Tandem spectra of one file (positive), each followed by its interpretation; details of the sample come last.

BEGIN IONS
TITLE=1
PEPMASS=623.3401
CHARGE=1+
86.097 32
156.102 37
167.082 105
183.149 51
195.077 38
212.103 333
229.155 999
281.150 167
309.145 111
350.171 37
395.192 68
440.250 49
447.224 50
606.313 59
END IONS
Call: Ion C29H47N6O9+, likely [M+H]+ of C29H46N6O9; structure open. RT = 191 s

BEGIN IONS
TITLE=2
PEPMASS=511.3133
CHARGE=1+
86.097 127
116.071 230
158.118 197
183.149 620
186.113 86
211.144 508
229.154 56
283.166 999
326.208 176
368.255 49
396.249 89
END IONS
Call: Ion C25H43N4O7+, likely [M+H]+ of C25H42N4O7; structure open. This ion alone may not settle the call. RT = 196 s

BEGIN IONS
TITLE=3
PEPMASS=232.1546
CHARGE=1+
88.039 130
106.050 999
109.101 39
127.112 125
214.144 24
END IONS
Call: Composition C11H22NO4+; not identified further. Class: Carboxylic acids and derivatives. RT = 192 s

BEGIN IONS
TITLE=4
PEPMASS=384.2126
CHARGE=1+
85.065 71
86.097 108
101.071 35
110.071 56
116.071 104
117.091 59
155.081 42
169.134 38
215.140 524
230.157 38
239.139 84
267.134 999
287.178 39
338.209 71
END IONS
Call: Ion C18H30N3O6+, likely [M+H]+ of C18H29N3O6; structure open. RT = 194 s

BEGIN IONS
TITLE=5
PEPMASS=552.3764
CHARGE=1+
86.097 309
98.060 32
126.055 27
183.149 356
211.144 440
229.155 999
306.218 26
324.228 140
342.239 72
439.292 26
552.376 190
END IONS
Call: Ion C28H50N5O6+, likely [M+H]+ of C28H49N5O6; structure open. Class: Carboxylic acids and derivatives. RT = 190 s.
Candidates for C28H49N5O6 [M+H]+, with the chance of each: 33% CC(C)CC(N)C(=O)N1CCCC1C(=O)NC(CC(C)C)C(=O)N1CCCC1C(=O)NC(CC(C)C)C(=O)O | 10% CCC(C)C(N)C(=O)N1CCCC1C(=O)NC(C(=O)N1CCCC1C(=O)NC(C(=O)O)C(C)CC)C(C)CC (in silico) | 57% none of these

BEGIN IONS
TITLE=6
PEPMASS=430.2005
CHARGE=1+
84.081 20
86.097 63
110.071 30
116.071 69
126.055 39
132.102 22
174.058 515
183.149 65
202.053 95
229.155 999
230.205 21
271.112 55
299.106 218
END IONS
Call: Ion C19H32N3O6S+, likely [M+H]+ of C19H31N3O6S; structure open. Class: Carboxylic acids and derivatives. RT = 194 s

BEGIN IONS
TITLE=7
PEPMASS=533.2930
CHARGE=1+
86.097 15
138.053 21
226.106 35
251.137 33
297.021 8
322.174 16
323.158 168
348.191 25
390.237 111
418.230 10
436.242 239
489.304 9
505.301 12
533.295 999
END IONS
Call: Ion C25H42N4NaO7+, likely [M+Na]+ of C25H42N4O7; structure open. Class: Polypeptides. RT = 196 s

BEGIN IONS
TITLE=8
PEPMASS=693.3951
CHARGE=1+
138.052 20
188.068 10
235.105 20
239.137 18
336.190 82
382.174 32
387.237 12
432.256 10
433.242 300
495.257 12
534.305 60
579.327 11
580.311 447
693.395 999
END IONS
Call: Ion C35H54N6NaO7+, likely [M+Na]+ of C35H54N6O7; structure open. Class: Polypeptides. RT = 194 s.
Candidates for C35H54N6O7 [M+Na]+, with the chance of each: 45% CC(C)CC(NC(=O)C(Cc1ccccc1)NC(=O)C1CCCN1C(=O)C1CCCN1C(=O)C(NC(=O)C(N)C(C)C)C(C)C)C(=O)O | 5% CCC(C)C(NC(=O)C(Cc1ccccc1)NC(=O)C1CCCN1C(=O)C1CCCN1C(=O)C(NC(=O)C(N)C(C)C)C(C)C)C(=O)O (in silico) | 50% none of these

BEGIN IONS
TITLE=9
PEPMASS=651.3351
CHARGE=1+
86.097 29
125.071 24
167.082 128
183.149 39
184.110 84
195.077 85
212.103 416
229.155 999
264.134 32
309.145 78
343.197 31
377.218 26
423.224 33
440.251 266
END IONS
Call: Ion C30H47N6O10+, likely [M+H]+ of C30H46N6O10; structure open. RT = 183 s

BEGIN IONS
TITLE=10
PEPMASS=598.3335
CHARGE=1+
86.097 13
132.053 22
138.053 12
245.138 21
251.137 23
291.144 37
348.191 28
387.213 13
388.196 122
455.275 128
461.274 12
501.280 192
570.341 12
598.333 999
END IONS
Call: Peaks explained: 501.280 C23H38N6NaO5+, 455.275 C22H36N6NaO3+. Ion C28H45N7NaO6+, likely [M+Na]+ of C28H45N7O6; structure open. Class: Polypeptides. RT = 185 s.
Candidates for C28H45N7O6 [M+Na]+, with the chance of each: 30% CC(C)CC(NC(=O)C1CCCN1C(=O)C(CC(C)C)NC(=O)C(N)Cc1cnc[nH]1)C(=O)N1CCCC1C(=O)O | 4% CCC(C)C(NC(=O)C1CCCN1C(=O)C(NC(=O)C(N)Cc1cnc[nH]1)C(C)CC)C(=O)N1CCCC1C(=O)O (in silico) | 66% none of these

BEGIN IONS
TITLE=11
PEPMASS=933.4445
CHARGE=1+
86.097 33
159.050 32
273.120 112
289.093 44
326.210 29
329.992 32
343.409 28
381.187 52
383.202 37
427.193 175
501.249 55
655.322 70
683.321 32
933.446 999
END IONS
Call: Not annotated. RT = 193 s

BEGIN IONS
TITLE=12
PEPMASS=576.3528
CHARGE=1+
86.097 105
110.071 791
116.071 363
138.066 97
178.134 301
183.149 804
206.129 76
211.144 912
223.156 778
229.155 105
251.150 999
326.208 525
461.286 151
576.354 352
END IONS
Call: Ion C28H46N7O6+, likely [M+H]+ of C28H45N7O6; structure open. Class: Polypeptides. RT = 189 s.
Candidates for C28H45N7O6 [M+H]+, with the chance of each: 30% CC(C)CC(NC(=O)C1CCCN1C(=O)C(CC(C)C)NC(=O)C(N)Cc1cnc[nH]1)C(=O)N1CCCC1C(=O)O | 4% CC(C)CC(N)C(=O)NC(Cc1cnc[nH]1)C(=O)N1CCCC1C(=O)NC(CC(C)C)C(=O)N1CCCC1C(=O)O (in silico) | 66% none of these

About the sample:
Organism or sample type: Bacillus subtilis
MS platform: Q Exactive
Study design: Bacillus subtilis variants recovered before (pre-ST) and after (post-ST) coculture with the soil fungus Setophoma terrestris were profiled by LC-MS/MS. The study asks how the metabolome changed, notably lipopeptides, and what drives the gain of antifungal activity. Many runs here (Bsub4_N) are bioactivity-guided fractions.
Strain: ALBA01
Treatment: pre-ST (never exposed to fungus)
Study: Bacillus-Fungus interaction IV
